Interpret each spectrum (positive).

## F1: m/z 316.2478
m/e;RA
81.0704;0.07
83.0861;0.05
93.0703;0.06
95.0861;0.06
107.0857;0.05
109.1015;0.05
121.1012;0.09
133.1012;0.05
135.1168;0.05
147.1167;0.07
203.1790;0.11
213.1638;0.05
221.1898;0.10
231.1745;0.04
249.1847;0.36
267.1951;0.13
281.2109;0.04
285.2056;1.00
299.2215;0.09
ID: Ion formula C17H34NO4+; adduct and structure open. Confidence 1.00. RT = 10.2 min.
Annotated peaks: m/z 299.2215 C17H31O4+; m/z 285.2056 C16H29O4+; m/z 281.2109 C17H29O3+; m/z 267.1951 C16H27O3+; m/z 249.1847 C16H25O2+; m/z 231.1745 C16H23O+; m/z 221.1898 C15H25O+; m/z 213.1638 C16H21+; m/z 203.1790 C15H23+; m/z 147.1167 C11H15+; m/z 135.1168 C10H15+; m/z 133.1012 C10H13+; m/z 121.1012 C9H13+; m/z 109.1015 C8H13+; m/z 107.0857 C8H11+; m/z 95.0861 C7H11+; m/z 93.0703 C7H9+; m/z 83.0861 C6H11+; m/z 81.0704 C6H9+

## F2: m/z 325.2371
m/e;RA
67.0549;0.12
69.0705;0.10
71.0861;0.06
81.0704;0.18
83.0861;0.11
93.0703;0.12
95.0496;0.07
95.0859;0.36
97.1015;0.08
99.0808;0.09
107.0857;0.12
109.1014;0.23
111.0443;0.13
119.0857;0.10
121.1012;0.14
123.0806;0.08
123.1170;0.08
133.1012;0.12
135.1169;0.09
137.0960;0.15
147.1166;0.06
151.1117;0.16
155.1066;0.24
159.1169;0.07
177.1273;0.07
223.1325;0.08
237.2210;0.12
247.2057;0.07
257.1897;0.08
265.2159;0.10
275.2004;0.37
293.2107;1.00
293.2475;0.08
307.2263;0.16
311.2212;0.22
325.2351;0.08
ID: Ion formula C19H33O4+; adduct and structure open. Confidence 1.00. RT = 10.1 min.
Annotated peaks: m/z 325.2351 C19H33O4+ (precursor); m/z 311.2212 C18H31O4+; m/z 307.2263 C19H31O3+; m/z 293.2107 C18H29O3+; m/z 275.2004 C18H27O2+; m/z 265.2159 C17H29O2+; m/z 257.1897 C18H25O+; m/z 247.2057 C17H27O+; m/z 237.2210 C16H29O+; m/z 223.1325 C13H19O3+; m/z 177.1273 C12H17O+; m/z 159.1169 C12H15+; m/z 155.1066 C9H15O2+; m/z 151.1117 C10H15O+; m/z 147.1166 C11H15+; m/z 137.0960 C9H13O+; m/z 135.1169 C10H15+; m/z 133.1012 C10H13+; m/z 123.1170 C9H15+; m/z 123.0806 C8H11O+; m/z 121.1012 C9H13+; m/z 119.0857 C9H11+; m/z 111.0443 C6H7O2+; m/z 109.1014 C8H13+; m/z 107.0857 C8H11+; m/z 99.0808 C6H11O+; m/z 97.1015 C7H13+; m/z 95.0859 C7H11+; m/z 95.0496 C6H7O+; m/z 93.0703 C7H9+; m/z 83.0861 C6H11+; m/z 81.0704 C6H9+; m/z 71.0861 C5H11+; m/z 69.0705 C5H9+; m/z 67.0549 C5H7+

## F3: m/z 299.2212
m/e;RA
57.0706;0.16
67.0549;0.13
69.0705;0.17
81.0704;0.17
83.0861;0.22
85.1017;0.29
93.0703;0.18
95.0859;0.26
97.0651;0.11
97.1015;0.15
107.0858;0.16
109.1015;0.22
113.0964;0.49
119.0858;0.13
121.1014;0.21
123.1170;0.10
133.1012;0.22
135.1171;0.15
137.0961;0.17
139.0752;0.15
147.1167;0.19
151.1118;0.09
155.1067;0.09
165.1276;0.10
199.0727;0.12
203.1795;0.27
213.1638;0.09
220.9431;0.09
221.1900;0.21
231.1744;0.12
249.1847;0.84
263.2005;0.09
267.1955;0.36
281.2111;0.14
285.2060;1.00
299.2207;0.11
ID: Ion C17H31O4+, likely [M+H]+ of C17H30O4; structure open. Confidence 0.94. RT = 10.2 min.
Annotated peaks: m/z 299.2207 C17H31O4+ (precursor); m/z 285.2060 C16H29O4+; m/z 281.2111 C17H29O3+; m/z 267.1955 C16H27O3+; m/z 263.2005 C17H27O2+; m/z 249.1847 C16H25O2+; m/z 231.1744 C16H23O+; m/z 221.1900 C15H25O+; m/z 213.1638 C16H21+; m/z 203.1795 C15H23+; m/z 165.1276 C11H17O+; m/z 155.1067 C9H15O2+; m/z 151.1118 C10H15O+; m/z 147.1167 C11H15+; m/z 139.0752 C8H11O2+; m/z 137.0961 C9H13O+; m/z 135.1171 C10H15+; m/z 133.1012 C10H13+; m/z 123.1170 C9H15+; m/z 121.1014 C9H13+; m/z 119.0858 C9H11+; m/z 113.0964 C7H13O+; m/z 109.1015 C8H13+; m/z 107.0858 C8H11+; m/z 97.1015 C7H13+; m/z 97.0651 C6H9O+; m/z 95.0859 C7H11+; m/z 93.0703 C7H9+; m/z 85.1017 C6H13+; m/z 83.0861 C6H11+; m/z 81.0704 C6H9+; m/z 69.0705 C5H9+; m/z 67.0549 C5H7+; m/z 57.0706 C4H9+

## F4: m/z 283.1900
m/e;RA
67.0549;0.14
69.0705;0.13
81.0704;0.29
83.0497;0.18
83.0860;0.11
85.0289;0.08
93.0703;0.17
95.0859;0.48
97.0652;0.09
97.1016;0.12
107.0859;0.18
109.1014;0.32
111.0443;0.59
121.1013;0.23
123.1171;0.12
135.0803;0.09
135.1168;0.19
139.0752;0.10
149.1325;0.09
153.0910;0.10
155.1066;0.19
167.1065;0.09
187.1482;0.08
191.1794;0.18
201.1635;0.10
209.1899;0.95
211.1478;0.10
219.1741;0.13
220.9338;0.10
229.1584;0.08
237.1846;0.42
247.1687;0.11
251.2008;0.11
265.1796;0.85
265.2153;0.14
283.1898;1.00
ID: Ion formula C16H27O4+; adduct and structure open. Confidence 1.00. RT = 10.2 min.
Annotated peaks: m/z 283.1898 C16H27O4+ (precursor); m/z 265.1796 C16H25O3+; m/z 247.1687 C16H23O2+; m/z 237.1846 C15H25O2+; m/z 229.1584 C16H21O+; m/z 219.1741 C15H23O+; m/z 211.1478 C16H19+; m/z 209.1899 C14H25O+; m/z 201.1635 C15H21+; m/z 191.1794 C14H23+; m/z 187.1482 C14H19+; m/z 167.1065 C10H15O2+; m/z 155.1066 C9H15O2+; m/z 153.0910 C9H13O2+; m/z 149.1325 C11H17+; m/z 139.0752 C8H11O2+; m/z 135.1168 C10H15+; m/z 135.0803 C9H11O+; m/z 123.1171 C9H15+; m/z 121.1013 C9H13+; m/z 111.0443 C6H7O2+; m/z 109.1014 C8H13+; m/z 107.0859 C8H11+; m/z 97.1016 C7H13+; m/z 97.0652 C6H9O+; m/z 95.0859 C7H11+; m/z 93.0703 C7H9+; m/z 85.0289 C4H5O2+; m/z 83.0860 C6H11+; m/z 83.0497 C5H7O+; m/z 81.0704 C6H9+; m/z 69.0705 C5H9+; m/z 67.0549 C5H7+

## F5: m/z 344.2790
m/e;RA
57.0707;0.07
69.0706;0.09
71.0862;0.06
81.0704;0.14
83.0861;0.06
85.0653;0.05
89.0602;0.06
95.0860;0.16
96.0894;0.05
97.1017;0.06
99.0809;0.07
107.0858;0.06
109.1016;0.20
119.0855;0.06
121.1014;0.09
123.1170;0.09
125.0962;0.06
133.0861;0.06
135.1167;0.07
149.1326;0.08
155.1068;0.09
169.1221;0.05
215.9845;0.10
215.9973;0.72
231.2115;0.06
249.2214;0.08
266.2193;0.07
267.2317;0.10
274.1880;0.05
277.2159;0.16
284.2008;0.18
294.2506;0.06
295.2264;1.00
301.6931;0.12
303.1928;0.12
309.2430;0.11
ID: Ion C19H38NO4+, likely [M+NH4]+ of C19H34O4; structure open. Confidence 0.97. RT = 10.2 min.
Annotated peaks: m/z 309.2430 C19H33O3+; m/z 295.2264 C18H31O3+; m/z 277.2159 C18H29O2+; m/z 267.2317 C17H31O2+; m/z 249.2214 C17H29O+; m/z 231.2115 C17H27+; m/z 169.1221 C10H17O2+; m/z 155.1068 C9H15O2+; m/z 149.1326 C11H17+; m/z 135.1167 C10H15+; m/z 125.0962 C8H13O+; m/z 123.1170 C9H15+; m/z 121.1014 C9H13+; m/z 119.0855 C9H11+; m/z 109.1016 C8H13+; m/z 107.0858 C8H11+; m/z 99.0809 C6H11O+; m/z 97.1017 C7H13+; m/z 95.0860 C7H11+; m/z 85.0653 C5H9O+; m/z 83.0861 C6H11+; m/z 81.0704 C6H9+; m/z 71.0862 C5H11+; m/z 69.0706 C5H9+; m/z 57.0707 C4H9+

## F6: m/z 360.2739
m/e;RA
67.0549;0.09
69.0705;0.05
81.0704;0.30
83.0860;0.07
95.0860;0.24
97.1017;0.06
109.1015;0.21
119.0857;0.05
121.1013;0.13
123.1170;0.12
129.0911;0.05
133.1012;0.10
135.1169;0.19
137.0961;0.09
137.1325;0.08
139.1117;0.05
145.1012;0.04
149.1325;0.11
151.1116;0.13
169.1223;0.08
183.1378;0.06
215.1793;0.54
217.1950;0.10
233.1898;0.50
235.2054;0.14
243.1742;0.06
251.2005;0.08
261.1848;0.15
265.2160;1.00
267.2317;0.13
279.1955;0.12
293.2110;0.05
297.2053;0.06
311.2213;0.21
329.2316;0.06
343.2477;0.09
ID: Ion formula C19H38NO5+; adduct and structure open. Confidence 0.99. RT = 10.2 min.
Annotated peaks: m/z 343.2477 C19H35O5+; m/z 311.2213 C18H31O4+; m/z 293.2110 C18H29O3+; m/z 279.1955 C17H27O3+; m/z 267.2317 C17H31O2+; m/z 265.2160 C17H29O2+; m/z 261.1848 C17H25O2+; m/z 251.2005 C16H27O2+; m/z 243.1742 C17H23O+; m/z 235.2054 C16H27O+; m/z 233.1898 C16H25O+; m/z 217.1950 C16H25+; m/z 215.1793 C16H23+; m/z 183.1378 C11H19O2+; m/z 169.1223 C10H17O2+; m/z 151.1116 C10H15O+; m/z 149.1325 C11H17+; m/z 145.1012 C11H13+; m/z 139.1117 C9H15O+; m/z 137.1325 C10H17+; m/z 137.0961 C9H13O+; m/z 135.1169 C10H15+; m/z 133.1012 C10H13+; m/z 129.0911 C7H13O2+; m/z 123.1170 C9H15+; m/z 121.1013 C9H13+; m/z 119.0857 C9H11+; m/z 109.1015 C8H13+; m/z 97.1017 C7H13+; m/z 95.0860 C7H11+; m/z 83.0860 C6H11+; m/z 81.0704 C6H9+; m/z 69.0705 C5H9+; m/z 67.0549 C5H7+

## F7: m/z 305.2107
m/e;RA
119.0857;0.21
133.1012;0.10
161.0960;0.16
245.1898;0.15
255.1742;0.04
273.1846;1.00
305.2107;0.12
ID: Ion formula C19H29O3+; adduct and structure open. Confidence 1.00. RT = 10.1 min.
Annotated peaks: m/z 305.2107 C19H29O3+ (precursor); m/z 273.1846 C18H25O2+; m/z 255.1742 C18H23O+; m/z 245.1898 C17H25O+; m/z 161.0960 C11H13O+; m/z 133.1012 C10H13+; m/z 119.0857 C9H11+

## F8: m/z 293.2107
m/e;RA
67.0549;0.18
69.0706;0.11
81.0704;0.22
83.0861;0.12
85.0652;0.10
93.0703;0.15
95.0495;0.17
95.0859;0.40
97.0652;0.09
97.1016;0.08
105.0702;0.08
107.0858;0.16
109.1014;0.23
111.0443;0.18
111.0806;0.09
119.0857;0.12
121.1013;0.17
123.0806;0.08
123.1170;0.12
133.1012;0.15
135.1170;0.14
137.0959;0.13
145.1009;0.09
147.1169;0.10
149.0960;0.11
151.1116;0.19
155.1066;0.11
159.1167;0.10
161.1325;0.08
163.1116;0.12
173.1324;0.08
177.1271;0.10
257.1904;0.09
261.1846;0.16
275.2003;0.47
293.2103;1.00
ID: Ion formula C18H29O3+; adduct and structure open. Likely class: Fatty Acyls. Confidence 1.00. RT = 10.1 min.
Annotated peaks: m/z 293.2103 C18H29O3+ (precursor); m/z 275.2003 C18H27O2+; m/z 261.1846 C17H25O2+; m/z 257.1904 C18H25O+; m/z 177.1271 C12H17O+; m/z 173.1324 C13H17+; m/z 163.1116 C11H15O+; m/z 161.1325 C12H17+; m/z 159.1167 C12H15+; m/z 155.1066 C9H15O2+; m/z 151.1116 C10H15O+; m/z 149.0960 C10H13O+; m/z 147.1169 C11H15+; m/z 145.1009 C11H13+; m/z 137.0959 C9H13O+; m/z 135.1170 C10H15+; m/z 133.1012 C10H13+; m/z 123.1170 C9H15+; m/z 123.0806 C8H11O+; m/z 121.1013 C9H13+; m/z 119.0857 C9H11+; m/z 111.0806 C7H11O+; m/z 111.0443 C6H7O2+; m/z 109.1014 C8H13+; m/z 107.0858 C8H11+; m/z 105.0702 C8H9+; m/z 97.1016 C7H13+; m/z 97.0652 C6H9O+; m/z 95.0859 C7H11+; m/z 95.0495 C6H7O+; m/z 93.0703 C7H9+; m/z 85.0652 C5H9O+; m/z 83.0861 C6H11+; m/z 81.0704 C6H9+; m/z 69.0706 C5H9+; m/z 67.0549 C5H7+

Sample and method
Organism listed for the study: Synechococcus and Environmental
MS platform: Q-Exactive HF
Preparation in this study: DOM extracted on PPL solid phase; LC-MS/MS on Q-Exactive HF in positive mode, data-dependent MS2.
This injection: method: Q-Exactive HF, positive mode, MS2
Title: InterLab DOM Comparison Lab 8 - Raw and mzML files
Keywords: InterLab DOM Samples
Accession: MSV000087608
